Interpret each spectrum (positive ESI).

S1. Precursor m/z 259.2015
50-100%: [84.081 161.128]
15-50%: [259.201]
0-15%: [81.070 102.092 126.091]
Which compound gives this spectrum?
Ion C13H27N2O3+, likely [M+H]+ of C13H26N2O3; structure open. Likely class: Fatty Acyls. It comes off at 4.4 min.
Fragment ions: m/z 81.070 C6H9+; m/z 84.081 C5H10N+; m/z 102.092 C5H12NO+; m/z 126.091 C7H12NO+; m/z 161.128 C7H17N2O2+ (loss of C6H10O); m/z 259.201 C13H27N2O3+ (precursor)

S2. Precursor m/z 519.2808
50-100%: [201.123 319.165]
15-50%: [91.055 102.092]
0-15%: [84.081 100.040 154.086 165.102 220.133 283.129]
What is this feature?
Ion C26H39N4O7+, likely [M+H]+ of C26H38N4O7; structure open. It comes off at 4.8 min.
Fragment ions: m/z 84.081 C5H10N+; m/z 91.055 C7H7+; m/z 100.040 C4H6NO2+; m/z 102.092 C5H12NO+; m/z 154.086 C8H12NO2+; m/z 165.102 C9H13N2O+; m/z 201.123 C9H17N2O3+; m/z 220.133 C13H18NO2+
Candidates, with the chance of each: O=C(CCC(=O)N(O)CCCCCN1C(=O)CCC1=O)NCCCCCN(O)C(=O)Cc1ccccc1 as [M+H]+ (43%); O=C(O)CCC(=O)NCCCCCN(O)C(=O)CCC(=O)NCCCCCN(O)C(=O)Cc1ccccc1 as [M+H-H2O]+ (8%); something else (49%)

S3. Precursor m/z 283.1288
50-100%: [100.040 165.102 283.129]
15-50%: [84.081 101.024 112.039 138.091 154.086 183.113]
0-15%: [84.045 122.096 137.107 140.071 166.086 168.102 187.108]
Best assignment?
Ion formula C13H19N2O5+; adduct and structure open. It comes off at 4.3 min.
Fragment ions: m/z 84.045 C4H6NO+; m/z 84.081 C5H10N+; m/z 100.040 C4H6NO2+; m/z 101.024 C4H5O3+; m/z 112.039 C5H6NO2+; m/z 122.096 C8H12N+; m/z 137.107 C8H13N2+; m/z 138.091 C8H12NO+; m/z 140.071 C7H10NO2+; m/z 154.086 C8H12NO2+; m/z 165.102 C9H13N2O+; m/z 166.086 C9H12NO2+; m/z 168.102 C9H14NO2+; m/z 183.113 C9H15N2O2+; m/z 187.108 C8H15N2O3+ (loss of C5H4O2); m/z 283.129 C13H19N2O5+ (precursor)

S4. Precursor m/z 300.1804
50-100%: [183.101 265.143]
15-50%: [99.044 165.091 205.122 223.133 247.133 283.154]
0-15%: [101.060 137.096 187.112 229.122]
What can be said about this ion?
Ion C15H26NO5+, likely [M+NH4]+ of C15H22O5; structure open. It comes off at 4.6 min.
Fragment ions: m/z 99.044 C5H7O2+; m/z 101.060 C5H9O2+; m/z 137.096 C9H13O+; m/z 165.091 C10H13O2+; m/z 183.101 C10H15O3+; m/z 187.112 C13H15O+; m/z 205.122 C13H17O2+ (loss of C2H9NO3); m/z 223.133 C13H19O3+ (loss of C2H7NO2); m/z 229.122 C15H17O2+ (loss of H9NO3); m/z 247.133 C15H19O3+ (loss of 2 H2O + NH3); m/z 265.143 C15H21O4+ (loss of H2O + NH3); m/z 283.154 C15H23O5+ (loss of NH3)
Candidates for C15H22O5 [M+NH4]+, with the chance of each: 2,5,8,11,14-Pentadecanepentone, CC(=O)CCC(=O)CCC(=O)CCC(=O)CCC(C)=O (13%); something else (87%)

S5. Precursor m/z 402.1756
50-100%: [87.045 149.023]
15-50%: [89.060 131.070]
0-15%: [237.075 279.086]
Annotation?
Ion C18H28NO9+, likely [M+NH4]+ of C18H24O9; structure open. It comes off at 4.7 min.
Fragment ions: m/z 87.045 C4H7O2+; m/z 89.060 C4H9O2+; m/z 131.070 C6H11O3+; m/z 149.023 C8H5O3+; m/z 237.075 C12H13O5+
Candidates for C18H24O9 [M+NH4]+, with the chance of each: CC(=O)OCCOCCOC(=O)c1ccccc1C(=O)OCCOCCO (in silico) (20%); something else (80%)

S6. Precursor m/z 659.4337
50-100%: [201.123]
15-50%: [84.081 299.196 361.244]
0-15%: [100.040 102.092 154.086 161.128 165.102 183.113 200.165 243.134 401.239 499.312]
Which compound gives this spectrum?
Ion C31H59N6O9+, likely [M+H]+ of C31H58N6O9; structure open. Likely class: Fatty Acyls. It comes off at 4.6 min.
Fragment ions: m/z 84.081 C5H10N+; m/z 100.040 C4H6NO2+; m/z 102.092 C5H12NO+; m/z 154.086 C8H12NO2+; m/z 161.128 C7H17N2O2+; m/z 165.102 C9H13N2O+; m/z 183.113 C9H15N2O2+; m/z 200.165 C11H22NO2+; m/z 201.123 C9H17N2O3+; m/z 361.244 C16H33N4O5+

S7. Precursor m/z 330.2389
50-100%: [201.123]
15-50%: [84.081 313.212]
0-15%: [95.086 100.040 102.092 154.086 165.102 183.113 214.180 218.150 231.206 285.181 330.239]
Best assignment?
Tentative composition C16H32N3O4+. It comes off at 4.5 min.
Fragment ions: m/z 84.081 C5H10N+; m/z 95.086 C7H11+; m/z 100.040 C4H6NO2+; m/z 102.092 C5H12NO+; m/z 154.086 C8H12NO2+; m/z 165.102 C9H13N2O+; m/z 183.113 C9H15N2O2+; m/z 201.123 C9H17N2O3+; m/z 214.180 C12H24NO2+; m/z 218.150 C9H20N3O3+; m/z 231.206 C12H27N2O2+ (loss of C4H5NO2); m/z 285.181 C14H25N2O4+ (loss of C2H7N); m/z 313.212 C16H29N2O4+ (loss of NH3); m/z 330.239 C16H32N3O4+ (precursor)

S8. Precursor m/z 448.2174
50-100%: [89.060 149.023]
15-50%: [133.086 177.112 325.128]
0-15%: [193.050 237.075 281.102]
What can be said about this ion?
Ion C20H34NO10+, likely [M+NH4]+ of C20H30O10; structure open. Likely class: Benzene and substituted derivatives. It comes off at 4.2 min.
Fragment ions: m/z 89.060 C4H9O2+; m/z 133.086 C6H13O3+; m/z 149.023 C8H5O3+; m/z 177.112 C8H17O4+; m/z 193.050 C10H9O4+; m/z 237.075 C12H13O5+
Candidates for C20H30O10 [M+NH4]+, with the chance of each: O=C(OCCOCCOCCO)c1ccccc1C(=O)OCCOCCOCCO (43%); O=C(OCCOCCOCCO)c1ccc(C(=O)OCCOCCOCCO)cc1 (6%); O=C(OCCOCCO)c1ccccc1C(=O)OCCOCCOCCOCCO (in silico) (5%); something else (46%)

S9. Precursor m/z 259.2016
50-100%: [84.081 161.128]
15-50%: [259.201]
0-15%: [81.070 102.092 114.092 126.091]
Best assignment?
Ion C13H27N2O3+, likely [M+H]+ of C13H26N2O3; structure open. Likely class: Fatty Acyls. It comes off at 4.4 min.
Fragment ions: m/z 81.070 C6H9+; m/z 84.081 C5H10N+; m/z 102.092 C5H12NO+; m/z 114.092 C6H12NO+; m/z 126.091 C7H12NO+; m/z 161.128 C7H17N2O2+ (loss of C6H10O); m/z 259.201 C13H27N2O3+ (precursor)

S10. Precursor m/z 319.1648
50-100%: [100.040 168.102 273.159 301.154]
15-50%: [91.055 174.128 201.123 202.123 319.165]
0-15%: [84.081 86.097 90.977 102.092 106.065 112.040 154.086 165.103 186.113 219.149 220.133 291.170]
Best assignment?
Ion formula C17H23N2O4+; adduct and structure open. It comes off at 4.3 min.
Fragment ions: m/z 84.081 C5H10N+; m/z 86.097 C5H12N+; m/z 91.055 C7H7+; m/z 100.040 C4H6NO2+; m/z 102.092 C5H12NO+; m/z 106.065 C7H8N+; m/z 112.040 C5H6NO2+; m/z 154.086 C8H12NO2+; m/z 165.103 C9H13N2O+; m/z 168.102 C9H14NO2+; m/z 174.128 C12H16N+; m/z 186.113 C9H16NO3+; m/z 201.123 C9H17N2O3+; m/z 202.123 C13H16NO+; m/z 219.149 C13H19N2O+; m/z 220.133 C13H18NO2+ (loss of C4H5NO2); m/z 273.159 C16H21N2O2+ (loss of CH2O2); m/z 291.170 C16H23N2O3+ (loss of CO); m/z 301.154 C17H21N2O3+ (loss of H2O); m/z 319.165 C17H23N2O4+ (precursor)

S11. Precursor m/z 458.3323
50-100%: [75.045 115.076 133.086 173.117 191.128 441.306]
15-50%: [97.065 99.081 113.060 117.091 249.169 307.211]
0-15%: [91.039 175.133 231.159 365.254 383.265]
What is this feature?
Ion C21H48NO9+, likely [M+NH4]+ of C21H44O9; structure open. Likely class: Organooxygen compounds. It comes off at 4.3 min.
Fragment ions: m/z 75.045 C3H7O2+; m/z 91.039 C3H7O3+; m/z 97.065 C6H9O+; m/z 99.081 C6H11O+; m/z 113.060 C6H9O2+; m/z 115.076 C6H11O2+; m/z 117.091 C6H13O2+; m/z 133.086 C6H13O3+; m/z 173.117 C9H17O3+; m/z 175.133 C9H19O3+; m/z 191.128 C9H19O4+; m/z 231.159 C12H23O4+; m/z 249.169 C12H25O5+; m/z 365.254 C18H37O7+ (loss of C3H11NO2); m/z 383.265 C18H39O8+ (loss of C3H9NO); m/z 441.306 C21H45O9+ (loss of NH3)

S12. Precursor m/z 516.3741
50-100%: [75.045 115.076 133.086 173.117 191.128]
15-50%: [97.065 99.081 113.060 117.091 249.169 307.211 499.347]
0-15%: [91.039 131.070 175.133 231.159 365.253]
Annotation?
Ion C24H54NO10+, likely [M+NH4]+ of C24H50O10; structure open. It comes off at 4.7 min.
Fragment ions: m/z 75.045 C3H7O2+; m/z 91.039 C3H7O3+; m/z 97.065 C6H9O+; m/z 99.081 C6H11O+; m/z 113.060 C6H9O2+; m/z 115.076 C6H11O2+; m/z 117.091 C6H13O2+; m/z 131.070 C6H11O3+; m/z 133.086 C6H13O3+; m/z 173.117 C9H17O3+; m/z 175.133 C9H19O3+; m/z 191.128 C9H19O4+; m/z 231.159 C12H23O4+; m/z 249.169 C12H25O5+; m/z 499.347 C24H51O10+ (loss of NH3)

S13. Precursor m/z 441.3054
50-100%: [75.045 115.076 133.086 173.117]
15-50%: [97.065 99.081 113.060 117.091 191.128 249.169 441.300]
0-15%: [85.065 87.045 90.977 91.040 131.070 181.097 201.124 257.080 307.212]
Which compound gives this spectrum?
Ion C21H45O9+, likely [M+H]+ of C21H44O9; structure open. Likely class: Organooxygen compounds. It comes off at 4.2 min.
Fragment ions: m/z 75.045 C3H7O2+; m/z 85.065 C5H9O+; m/z 87.045 C4H7O2+; m/z 91.040 C3H7O3+; m/z 97.065 C6H9O+; m/z 99.081 C6H11O+; m/z 113.060 C6H9O2+; m/z 115.076 C6H11O2+; m/z 117.091 C6H13O2+; m/z 131.070 C6H11O3+; m/z 133.086 C6H13O3+; m/z 173.117 C9H17O3+; m/z 191.128 C9H19O4+; m/z 249.169 C12H25O5+; m/z 307.212 C15H31O6+

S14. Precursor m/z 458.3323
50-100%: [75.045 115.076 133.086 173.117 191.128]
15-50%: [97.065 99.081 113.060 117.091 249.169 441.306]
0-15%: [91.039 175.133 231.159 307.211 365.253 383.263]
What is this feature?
Ion C21H48NO9+, likely [M+NH4]+ of C21H44O9; structure open. Likely class: Organooxygen compounds. It comes off at 4.4 min.
Fragment ions: m/z 75.045 C3H7O2+; m/z 91.039 C3H7O3+; m/z 97.065 C6H9O+; m/z 99.081 C6H11O+; m/z 113.060 C6H9O2+; m/z 115.076 C6H11O2+; m/z 117.091 C6H13O2+; m/z 133.086 C6H13O3+; m/z 173.117 C9H17O3+; m/z 175.133 C9H19O3+; m/z 191.128 C9H19O4+; m/z 231.159 C12H23O4+; m/z 249.169 C12H25O5+; m/z 365.253 C18H37O7+ (loss of C3H11NO2); m/z 383.263 C18H39O8+ (loss of C3H9NO); m/z 441.306 C21H45O9+ (loss of NH3)

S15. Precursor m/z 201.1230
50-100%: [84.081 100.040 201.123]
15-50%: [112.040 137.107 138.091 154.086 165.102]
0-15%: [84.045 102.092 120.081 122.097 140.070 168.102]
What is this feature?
Ion formula C9H17N2O3+; adduct and structure open. It comes off at 4.7 min.
Fragment ions: m/z 84.045 C4H6NO+; m/z 84.081 C5H10N+; m/z 100.040 C4H6NO2+; m/z 102.092 C5H12NO+ (loss of C4H5NO2); m/z 112.040 C5H6NO2+ (loss of C4H11NO); m/z 120.081 C8H10N+ (loss of CH7NO3); m/z 122.097 C8H12N+ (loss of CH5NO3); m/z 137.107 C8H13N2+ (loss of CH2O2 + H2O); m/z 138.091 C8H12NO+ (loss of CH5NO2); m/z 140.070 C7H10NO2+ (loss of C2H7NO); m/z 154.086 C8H12NO2+ (loss of CH5NO); m/z 165.102 C9H13N2O+ (loss of 2 H2O); m/z 201.123 C9H17N2O3+ (precursor)
Candidates for C9H16N2O3 [M+H]+, with the chance of each: 1-[5-(hydroxyamino)pentyl]pyrrolidine-2,5-dione, O=C1CCC(=O)N1CCCCCNO (39%); something else (61%)

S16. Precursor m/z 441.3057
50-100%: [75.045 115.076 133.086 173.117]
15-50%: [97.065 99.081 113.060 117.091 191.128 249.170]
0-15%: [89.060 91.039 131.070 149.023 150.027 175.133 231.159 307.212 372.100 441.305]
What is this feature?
Ion C21H45O9+, likely [M+H]+ of C21H44O9; structure open. Likely class: Organooxygen compounds. It comes off at 4.3 min.
Fragment ions: m/z 75.045 C3H7O2+; m/z 89.060 C4H9O2+; m/z 91.039 C3H7O3+; m/z 97.065 C6H9O+; m/z 99.081 C6H11O+; m/z 113.060 C6H9O2+; m/z 115.076 C6H11O2+; m/z 117.091 C6H13O2+; m/z 131.070 C6H11O3+; m/z 133.086 C6H13O3+; m/z 149.023 C8H5O3+; m/z 173.117 C9H17O3+; m/z 175.133 C9H19O3+; m/z 191.128 C9H19O4+; m/z 231.159 C12H23O4+; m/z 249.170 C12H25O5+; m/z 307.212 C15H31O6+; m/z 441.305 C21H45O9+ (precursor)

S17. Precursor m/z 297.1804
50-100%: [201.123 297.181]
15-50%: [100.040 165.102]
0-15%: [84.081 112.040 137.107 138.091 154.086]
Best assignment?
Ion formula C15H25N2O4+; adduct and structure open. It comes off at 4.7 min.
Fragment ions: m/z 84.081 C5H10N+; m/z 100.040 C4H6NO2+; m/z 112.040 C5H6NO2+; m/z 137.107 C8H13N2+; m/z 138.091 C8H12NO+; m/z 154.086 C8H12NO2+; m/z 165.102 C9H13N2O+; m/z 201.123 C9H17N2O3+ (loss of C6H8O); m/z 297.181 C15H25N2O4+ (precursor)

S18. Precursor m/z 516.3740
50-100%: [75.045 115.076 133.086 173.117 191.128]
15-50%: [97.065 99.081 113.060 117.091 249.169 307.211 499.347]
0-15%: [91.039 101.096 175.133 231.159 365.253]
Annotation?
Ion C24H54NO10+, likely [M+NH4]+ of C24H50O10; structure open. It comes off at 4.8 min.
Fragment ions: m/z 75.045 C3H7O2+; m/z 91.039 C3H7O3+; m/z 97.065 C6H9O+; m/z 99.081 C6H11O+; m/z 101.096 C6H13O+; m/z 113.060 C6H9O2+; m/z 115.076 C6H11O2+; m/z 117.091 C6H13O2+; m/z 133.086 C6H13O3+; m/z 173.117 C9H17O3+; m/z 175.133 C9H19O3+; m/z 191.128 C9H19O4+; m/z 231.159 C12H23O4+; m/z 249.169 C12H25O5+; m/z 499.347 C24H51O10+ (loss of NH3)

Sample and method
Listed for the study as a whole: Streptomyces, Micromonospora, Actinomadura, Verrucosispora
Mass spectrometer: Q Exactive
Preparation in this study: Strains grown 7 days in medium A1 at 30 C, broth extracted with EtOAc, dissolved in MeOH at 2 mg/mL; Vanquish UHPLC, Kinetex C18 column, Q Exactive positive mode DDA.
Medium: medium A1
Extract: ethyl acetate
Method: Q Exactive, C18, positive mode
Material: bacterial culture crude extract
Strain: PTE-009
Time: 7 days
Dataset: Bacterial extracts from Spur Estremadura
